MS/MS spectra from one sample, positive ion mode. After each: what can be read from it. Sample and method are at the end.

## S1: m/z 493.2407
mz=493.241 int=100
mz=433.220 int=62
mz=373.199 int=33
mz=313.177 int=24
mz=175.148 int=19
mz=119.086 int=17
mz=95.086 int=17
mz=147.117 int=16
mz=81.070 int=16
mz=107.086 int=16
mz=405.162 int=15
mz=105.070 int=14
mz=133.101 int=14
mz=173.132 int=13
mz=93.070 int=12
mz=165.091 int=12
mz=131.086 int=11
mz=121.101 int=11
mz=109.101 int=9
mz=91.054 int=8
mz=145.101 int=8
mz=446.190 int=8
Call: Likely formula C24H38O9 ([M+Na]+, ion C24H38NaO9+). tR 5.5 min.
Fragment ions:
  81.070: C6H9+
  91.054: C7H7+
  93.070: C7H9+
  95.086: C7H11+
  105.070: C8H9+
  107.086: C8H11+
  109.101: C8H13+
  119.086: C9H11+
  131.086: C10H11+
  145.101: C11H13+
  147.117: C11H15+
  165.091: C10H13O2+
  173.132: C13H17+
  175.148: C13H19+
  313.177: C18H26NaO3+
  373.199: C20H30NaO5+
  433.220: C22H34NaO7+
  493.241: C24H38NaO9+ (precursor)

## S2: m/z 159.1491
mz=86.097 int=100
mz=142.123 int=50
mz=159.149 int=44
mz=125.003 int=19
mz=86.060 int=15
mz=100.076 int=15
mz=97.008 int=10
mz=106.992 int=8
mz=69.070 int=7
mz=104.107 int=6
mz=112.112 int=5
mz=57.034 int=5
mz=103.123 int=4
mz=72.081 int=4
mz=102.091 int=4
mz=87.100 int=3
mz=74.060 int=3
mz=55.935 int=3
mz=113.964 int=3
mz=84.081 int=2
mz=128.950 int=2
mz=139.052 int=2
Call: Formula C8H18N2O, ion [M+H]+. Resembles C3:0 Cadaverine (CCC(=O)NCCCCCN) but not peak for peak; possibly an isomer. tR 5.7 min.
Fragment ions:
  57.034: C3H5O+
  69.070: C5H9+
  72.081: C4H10N+
  74.060: C3H8NO+
  84.081: C5H10N+
  86.060: C4H8NO+
  86.097: C5H12N+
  100.076: C5H10NO+
  102.091: C5H12NO+
  103.123: C5H15N2+
  104.107: C5H14NO+
  112.112: C7H14N+
  142.123: C8H16NO+
  159.149: C8H19N2O+ (precursor)

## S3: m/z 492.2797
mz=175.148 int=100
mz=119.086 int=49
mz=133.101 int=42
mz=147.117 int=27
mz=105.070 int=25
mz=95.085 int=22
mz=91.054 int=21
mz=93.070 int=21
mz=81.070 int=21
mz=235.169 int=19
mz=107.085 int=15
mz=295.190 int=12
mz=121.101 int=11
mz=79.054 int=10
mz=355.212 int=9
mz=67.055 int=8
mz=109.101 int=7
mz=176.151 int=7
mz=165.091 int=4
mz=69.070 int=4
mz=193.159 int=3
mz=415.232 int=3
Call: Likely formula C23H38O10 ([M+NH4]+, ion C23H42NO10+). Likely class: Carboxylic acids and derivatives. tR 5.6 min.
Fragment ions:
  67.055: C5H7+
  79.054: C6H7+
  81.070: C6H9+
  91.054: C7H7+
  93.070: C7H9+
  95.085: C7H11+
  105.070: C8H9+
  107.085: C8H11+
  109.101: C8H13+
  119.086: C9H11+
  147.117: C11H15+
  175.148: C13H19+
  235.169: C15H23O2+
  295.190: C17H27O4+
  355.212: C19H31O6+

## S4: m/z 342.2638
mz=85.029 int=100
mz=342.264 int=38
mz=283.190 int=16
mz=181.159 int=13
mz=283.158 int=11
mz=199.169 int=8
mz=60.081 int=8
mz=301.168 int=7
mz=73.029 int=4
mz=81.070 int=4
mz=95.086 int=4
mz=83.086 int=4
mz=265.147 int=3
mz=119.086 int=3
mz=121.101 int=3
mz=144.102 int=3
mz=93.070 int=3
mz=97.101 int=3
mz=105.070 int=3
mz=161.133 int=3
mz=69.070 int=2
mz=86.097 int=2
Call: Fragments are those of a acylcarnitine. Mass fits CAR 12:1, C19H35NO4, as [M+H]+. Double-bond position and branching are not determined. tR 5.6 min.
Fragment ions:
  60.081: C3H10N+
  73.029: C3H5O2+
  85.029: C4H5O2+
  181.159: C12H21O+
  199.169: C12H23O2+
  283.190: C16H27O4+
  342.264: C19H36NO4+ (precursor)

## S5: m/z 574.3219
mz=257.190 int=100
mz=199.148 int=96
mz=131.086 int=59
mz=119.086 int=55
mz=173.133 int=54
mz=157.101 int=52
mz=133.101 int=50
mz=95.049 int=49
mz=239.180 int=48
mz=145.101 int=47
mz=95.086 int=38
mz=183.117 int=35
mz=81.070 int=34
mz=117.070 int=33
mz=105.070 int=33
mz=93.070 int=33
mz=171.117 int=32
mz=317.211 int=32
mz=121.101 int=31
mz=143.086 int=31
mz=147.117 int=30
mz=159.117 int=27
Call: Likely formula C28H44O11 ([M+NH4]+, ion C28H48NO11+). tR 5.7 min.
Fragment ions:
  81.070: C6H9+
  93.070: C7H9+
  95.049: C6H7O+
  95.086: C7H11+
  105.070: C8H9+
  117.070: C9H9+
  119.086: C9H11+
  131.086: C10H11+
  143.086: C11H11+
  145.101: C11H13+
  147.117: C11H15+
  157.101: C12H13+
  159.117: C12H15+
  171.117: C13H15+
  173.133: C13H17+
  183.117: C14H15+
  199.148: C15H19+
  239.180: C18H23+
  257.190: C18H25O+
  317.211: C20H29O3+

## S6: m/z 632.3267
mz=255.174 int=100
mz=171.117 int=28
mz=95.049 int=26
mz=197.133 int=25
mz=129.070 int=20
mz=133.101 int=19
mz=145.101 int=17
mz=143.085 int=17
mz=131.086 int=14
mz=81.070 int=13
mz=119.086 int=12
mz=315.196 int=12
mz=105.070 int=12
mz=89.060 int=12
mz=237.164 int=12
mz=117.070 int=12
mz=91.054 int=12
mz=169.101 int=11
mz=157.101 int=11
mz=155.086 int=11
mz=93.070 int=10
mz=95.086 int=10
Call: Likely formula C30H46O13 ([M+NH4]+, ion C30H50NO13+). tR 5.5 min.
Fragment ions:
  81.070: C6H9+
  89.060: C4H9O2+
  91.054: C7H7+
  93.070: C7H9+
  95.049: C6H7O+
  95.086: C7H11+
  105.070: C8H9+
  117.070: C9H9+
  119.086: C9H11+
  129.070: C10H9+
  131.086: C10H11+
  143.085: C11H11+
  145.101: C11H13+
  155.086: C12H11+
  157.101: C12H13+
  169.101: C13H13+
  171.117: C13H15+
  197.133: C15H17+
  237.164: C18H21+
  255.174: C18H23O+
  315.196: C20H27O3+

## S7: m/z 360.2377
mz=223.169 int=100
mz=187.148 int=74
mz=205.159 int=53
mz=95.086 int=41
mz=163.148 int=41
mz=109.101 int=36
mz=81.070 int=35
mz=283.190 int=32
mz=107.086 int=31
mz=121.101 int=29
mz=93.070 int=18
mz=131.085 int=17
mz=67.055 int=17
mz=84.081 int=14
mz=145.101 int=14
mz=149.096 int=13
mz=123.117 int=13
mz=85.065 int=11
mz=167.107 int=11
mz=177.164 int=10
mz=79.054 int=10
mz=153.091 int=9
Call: Likely formula C18H30O6 ([M+NH4]+, ion C18H34NO6+). tR 5.7 min.
Fragment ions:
  67.055: C5H7+
  79.054: C6H7+
  81.070: C6H9+
  85.065: C5H9O+
  93.070: C7H9+
  95.086: C7H11+
  107.086: C8H11+
  109.101: C8H13+
  123.117: C9H15+
  131.085: C10H11+
  145.101: C11H13+
  149.096: C10H13O+
  153.091: C9H13O2+
  163.148: C12H19+
  167.107: C10H15O2+
  177.164: C13H21+
  187.148: C14H19+
  223.169: C14H23O2+
  283.190: C16H27O4+

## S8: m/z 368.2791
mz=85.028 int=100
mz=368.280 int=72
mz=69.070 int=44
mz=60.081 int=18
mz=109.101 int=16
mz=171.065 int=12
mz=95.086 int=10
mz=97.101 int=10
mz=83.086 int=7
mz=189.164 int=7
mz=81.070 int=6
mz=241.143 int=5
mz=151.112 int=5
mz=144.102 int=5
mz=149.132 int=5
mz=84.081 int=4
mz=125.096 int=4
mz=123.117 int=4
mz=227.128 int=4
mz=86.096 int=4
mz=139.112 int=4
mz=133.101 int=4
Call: Fragments are those of a acylcarnitine. Mass fits CAR 14:2, C21H37NO4, as [M+H]+. tR 5.5 min.
Fragment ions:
  60.081: C3H10N+
  69.070: C5H9+
  81.070: C6H9+
  83.086: C6H11+
  84.081: C5H10N+
  85.028: C4H5O2+
  95.086: C7H11+
  97.101: C7H13+
  109.101: C8H13+
  123.117: C9H15+
  125.096: C8H13O+
  144.102: C7H14NO2+
  149.132: C11H17+
  151.112: C10H15O+
  171.065: C8H11O4+
  189.164: C14H21+
  227.128: C12H19O4+
  241.143: C13H21O4+
  368.280: C21H38NO4+ (precursor)

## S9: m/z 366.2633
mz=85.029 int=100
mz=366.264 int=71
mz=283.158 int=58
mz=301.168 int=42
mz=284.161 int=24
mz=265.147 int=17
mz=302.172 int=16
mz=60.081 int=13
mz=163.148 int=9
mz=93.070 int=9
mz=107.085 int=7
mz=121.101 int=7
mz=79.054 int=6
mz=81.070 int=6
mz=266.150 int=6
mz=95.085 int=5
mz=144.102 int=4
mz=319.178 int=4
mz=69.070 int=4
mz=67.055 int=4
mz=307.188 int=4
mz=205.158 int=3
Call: Fragments are those of a acylcarnitine. Mass fits CAR 14:3, C21H35NO4, as [M+H]+. tR 5.6 min.
Fragment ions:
  60.081: C3H10N+
  79.054: C6H7+
  81.070: C6H9+
  85.029: C4H5O2+
  93.070: C7H9+
  95.085: C7H11+
  107.085: C8H11+
  144.102: C7H14NO2+
  163.148: C12H19+
  366.264: C21H36NO4+ (precursor)

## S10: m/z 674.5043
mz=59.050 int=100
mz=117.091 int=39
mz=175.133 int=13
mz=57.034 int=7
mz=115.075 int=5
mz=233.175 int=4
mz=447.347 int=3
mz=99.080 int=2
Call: Best structure, with high confidence: PPG (11), CC(O)COC(C)COC(C)COC(C)COC(C)COC(C)COC(C)COC(C)COC(C)COC(C)COC(C)CO (C33H68O12, [M+NH4]+). Likely class: Organooxygen compounds. tR 5.5 min.
Fragment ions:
  57.034: C3H5O+
  59.050: C3H7O+
  115.075: C6H11O2+
  117.091: C6H13O2+
  175.133: C9H19O3+
  233.175: C12H25O4+
Structure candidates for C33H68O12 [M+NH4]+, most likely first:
  PPG (11), CC(O)COC(C)COC(C)COC(C)COC(C)COC(C)COC(C)COC(C)COC(C)COC(C)COC(C)CO, p=94%
  none of these, p=6%

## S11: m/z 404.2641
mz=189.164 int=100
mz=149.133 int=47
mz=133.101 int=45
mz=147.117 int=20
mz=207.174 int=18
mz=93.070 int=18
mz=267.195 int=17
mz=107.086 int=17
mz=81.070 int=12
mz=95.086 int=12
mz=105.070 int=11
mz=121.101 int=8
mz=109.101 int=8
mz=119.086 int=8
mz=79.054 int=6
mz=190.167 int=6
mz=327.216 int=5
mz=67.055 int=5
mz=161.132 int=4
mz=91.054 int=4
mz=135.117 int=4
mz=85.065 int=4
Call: Likely formula C20H34O7 ([M+NH4]+, ion C20H38NO7+). tR 5.7 min.
Fragment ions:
  67.055: C5H7+
  79.054: C6H7+
  81.070: C6H9+
  91.054: C7H7+
  93.070: C7H9+
  95.086: C7H11+
  105.070: C8H9+
  107.086: C8H11+
  109.101: C8H13+
  119.086: C9H11+
  135.117: C10H15+
  147.117: C11H15+
  149.133: C11H17+
  161.132: C12H17+
  189.164: C14H21+
  207.174: C14H23O+
  267.195: C16H27O3+
  327.216: C18H31O5+

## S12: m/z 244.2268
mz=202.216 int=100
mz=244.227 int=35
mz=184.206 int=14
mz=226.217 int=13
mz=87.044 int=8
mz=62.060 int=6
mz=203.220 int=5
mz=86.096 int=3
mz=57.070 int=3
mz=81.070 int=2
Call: Likely formula C14H29NO2 ([M+H]+, ion C14H30NO2+). Likely class: Carboxylic acids and derivatives. tR 5.6 min.
Fragment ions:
  62.060: C2H8NO+
  87.044: C4H7O2+
  184.206: C12H26N+
  202.216: C12H28NO+
  226.217: C14H28NO+
  244.227: C14H30NO2+ (precursor)
Structure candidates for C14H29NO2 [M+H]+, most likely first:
  CCCCCCCCCCN(CCO)C(C)=O (in silico), p=21%
  none of these, p=79%

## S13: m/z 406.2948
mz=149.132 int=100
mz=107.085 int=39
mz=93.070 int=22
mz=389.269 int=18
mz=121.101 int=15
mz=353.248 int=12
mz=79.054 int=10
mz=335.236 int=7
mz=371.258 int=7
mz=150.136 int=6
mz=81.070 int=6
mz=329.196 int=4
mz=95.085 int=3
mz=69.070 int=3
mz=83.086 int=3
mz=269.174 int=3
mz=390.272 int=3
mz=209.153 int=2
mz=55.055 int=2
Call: Ion formula C24H40NO4+; adduct and structure open. tR 5.5 min.
Fragment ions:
  79.054: C6H7+
  81.070: C6H9+
  93.070: C7H9+
  107.085: C8H11+
  149.132: C11H17+
  335.236: C24H31O+
  353.248: C24H33O2+
  371.258: C24H35O3+
  389.269: C24H37O4+

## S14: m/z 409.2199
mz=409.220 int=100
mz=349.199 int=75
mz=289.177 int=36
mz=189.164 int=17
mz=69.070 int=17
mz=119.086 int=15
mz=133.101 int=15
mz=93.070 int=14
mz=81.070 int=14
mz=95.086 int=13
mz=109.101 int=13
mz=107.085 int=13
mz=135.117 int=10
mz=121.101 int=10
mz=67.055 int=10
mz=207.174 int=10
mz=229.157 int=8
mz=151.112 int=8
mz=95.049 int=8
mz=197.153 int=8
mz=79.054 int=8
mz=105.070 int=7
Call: Likely formula C20H34O7 ([M+Na]+, ion C20H34NaO7+). tR 5.6 min.
Fragment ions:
  67.055: C5H7+
  69.070: C5H9+
  79.054: C6H7+
  81.070: C6H9+
  93.070: C7H9+
  95.049: C6H7O+
  95.086: C7H11+
  105.070: C8H9+
  107.085: C8H11+
  109.101: C8H13+
  119.086: C9H11+
  135.117: C10H15+
  151.112: C10H15O+
  189.164: C14H21+
  197.153: C12H21O2+
  207.174: C14H23O+
  229.157: C14H22NaO+
  289.177: C16H26NaO3+
  349.199: C18H30NaO5+
  409.220: C20H34NaO7+ (precursor)

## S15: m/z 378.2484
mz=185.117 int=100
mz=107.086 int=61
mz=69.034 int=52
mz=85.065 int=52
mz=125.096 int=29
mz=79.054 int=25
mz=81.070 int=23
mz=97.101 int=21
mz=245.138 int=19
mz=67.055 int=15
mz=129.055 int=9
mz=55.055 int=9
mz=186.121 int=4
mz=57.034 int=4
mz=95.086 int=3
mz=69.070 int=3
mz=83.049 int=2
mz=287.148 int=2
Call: Likely formula C18H32O7 ([M+NH4]+, ion C18H36NO7+). tR 5.7 min.
Fragment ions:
  55.055: C4H7+
  57.034: C3H5O+
  67.055: C5H7+
  69.034: C4H5O+
  79.054: C6H7+
  81.070: C6H9+
  85.065: C5H9O+
  97.101: C7H13+
  107.086: C8H11+
  125.096: C8H13O+
  129.055: C6H9O3+
  185.117: C10H17O3+
  245.138: C12H21O5+

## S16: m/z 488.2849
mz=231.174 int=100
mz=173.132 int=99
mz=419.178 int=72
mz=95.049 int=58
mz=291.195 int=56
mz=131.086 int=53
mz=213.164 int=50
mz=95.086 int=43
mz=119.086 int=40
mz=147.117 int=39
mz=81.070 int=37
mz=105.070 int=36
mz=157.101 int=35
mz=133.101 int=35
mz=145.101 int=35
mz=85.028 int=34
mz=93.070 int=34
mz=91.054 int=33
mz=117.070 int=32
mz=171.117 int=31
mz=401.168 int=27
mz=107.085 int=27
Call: Likely formula C24H38O9 ([M+NH4]+, ion C24H42NO9+). tR 5.6 min.
Fragment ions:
  81.070: C6H9+
  85.028: C4H5O2+
  91.054: C7H7+
  93.070: C7H9+
  95.049: C6H7O+
  95.086: C7H11+
  105.070: C8H9+
  107.085: C8H11+
  117.070: C9H9+
  119.086: C9H11+
  131.086: C10H11+
  145.101: C11H13+
  147.117: C11H15+
  157.101: C12H13+
  171.117: C13H15+
  173.132: C13H17+
  213.164: C16H21+
  231.174: C16H23O+
  291.195: C18H27O3+

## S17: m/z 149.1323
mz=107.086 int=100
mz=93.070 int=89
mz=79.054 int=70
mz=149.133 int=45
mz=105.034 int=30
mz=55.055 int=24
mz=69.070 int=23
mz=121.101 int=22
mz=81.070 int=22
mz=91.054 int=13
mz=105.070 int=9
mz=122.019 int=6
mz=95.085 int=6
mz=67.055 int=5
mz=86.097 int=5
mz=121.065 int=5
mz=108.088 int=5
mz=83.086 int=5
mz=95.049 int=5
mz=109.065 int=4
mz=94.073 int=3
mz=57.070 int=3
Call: Ion formula C11H17+; adduct and structure open. tR 5.5 min.
Fragment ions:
  55.055: C4H7+
  67.055: C5H7+
  69.070: C5H9+
  79.054: C6H7+
  81.070: C6H9+
  83.086: C6H11+
  91.054: C7H7+
  93.070: C7H9+
  95.085: C7H11+
  105.070: C8H9+
  107.086: C8H11+
  149.133: C11H17+ (precursor)

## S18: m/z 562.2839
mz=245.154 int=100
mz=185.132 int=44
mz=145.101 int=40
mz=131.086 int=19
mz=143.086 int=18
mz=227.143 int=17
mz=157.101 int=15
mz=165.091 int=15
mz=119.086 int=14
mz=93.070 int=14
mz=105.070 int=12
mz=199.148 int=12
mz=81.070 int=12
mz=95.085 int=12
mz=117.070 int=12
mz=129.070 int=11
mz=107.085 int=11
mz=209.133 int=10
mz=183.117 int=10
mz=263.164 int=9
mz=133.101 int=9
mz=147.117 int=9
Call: Likely formula C26H40O12 ([M+NH4]+, ion C26H44NO12+). tR 5.6 min.
Fragment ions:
  81.070: C6H9+
  93.070: C7H9+
  95.085: C7H11+
  105.070: C8H9+
  107.085: C8H11+
  117.070: C9H9+
  119.086: C9H11+
  129.070: C10H9+
  131.086: C10H11+
  143.086: C11H11+
  145.101: C11H13+
  147.117: C11H15+
  157.101: C12H13+
  165.091: C10H13O2+
  183.117: C14H15+
  185.132: C14H17+
  199.148: C15H19+
  209.133: C16H17+
  227.143: C16H19O+
  245.154: C16H21O2+
  263.164: C16H23O3+

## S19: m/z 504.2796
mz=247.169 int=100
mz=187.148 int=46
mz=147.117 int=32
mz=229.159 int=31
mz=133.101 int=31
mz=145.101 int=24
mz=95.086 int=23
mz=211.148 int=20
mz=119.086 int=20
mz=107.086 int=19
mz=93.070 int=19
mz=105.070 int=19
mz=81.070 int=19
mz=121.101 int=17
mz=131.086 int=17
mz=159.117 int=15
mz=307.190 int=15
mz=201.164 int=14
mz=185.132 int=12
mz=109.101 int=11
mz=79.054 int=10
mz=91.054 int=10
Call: Likely formula C24H38O10 ([M+NH4]+, ion C24H42NO10+). tR 5.6 min.
Fragment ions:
  79.054: C6H7+
  81.070: C6H9+
  91.054: C7H7+
  93.070: C7H9+
  95.086: C7H11+
  105.070: C8H9+
  107.086: C8H11+
  109.101: C8H13+
  119.086: C9H11+
  131.086: C10H11+
  145.101: C11H13+
  147.117: C11H15+
  159.117: C12H15+
  185.132: C14H17+
  187.148: C14H19+
  201.164: C15H21+
  211.148: C16H19+
  229.159: C16H21O+
  247.169: C16H23O2+
  307.190: C18H27O4+

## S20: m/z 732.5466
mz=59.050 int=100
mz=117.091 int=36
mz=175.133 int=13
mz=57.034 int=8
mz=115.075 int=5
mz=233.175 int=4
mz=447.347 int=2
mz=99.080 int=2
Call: Best structure, with high confidence: PPG (12), CC(O)COC(C)COC(C)COC(C)COC(C)COC(C)COC(C)COC(C)COC(C)COC(C)COC(C)COC(C)CO (C36H74O13, [M+NH4]+). Likely class: Organooxygen compounds. tR 5.8 min.
Fragment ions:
  57.034: C3H5O+
  59.050: C3H7O+
  115.075: C6H11O2+
  117.091: C6H13O2+
  175.133: C9H19O3+
Structure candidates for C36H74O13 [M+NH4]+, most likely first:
  PPG (12), CC(O)COC(C)COC(C)COC(C)COC(C)COC(C)COC(C)COC(C)COC(C)COC(C)COC(C)COC(C)CO, p=95%
  none of these, p=5%

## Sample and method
Organism or sample type: Homo sapiens
MS platform: Q Exactive
Study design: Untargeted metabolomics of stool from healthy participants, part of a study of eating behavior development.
Method: C18 RP-UHPLC, Q Exactive, positive mode
Extract: ethanol-water (9:1)
Material: stool
Clinical group: healthy
Title: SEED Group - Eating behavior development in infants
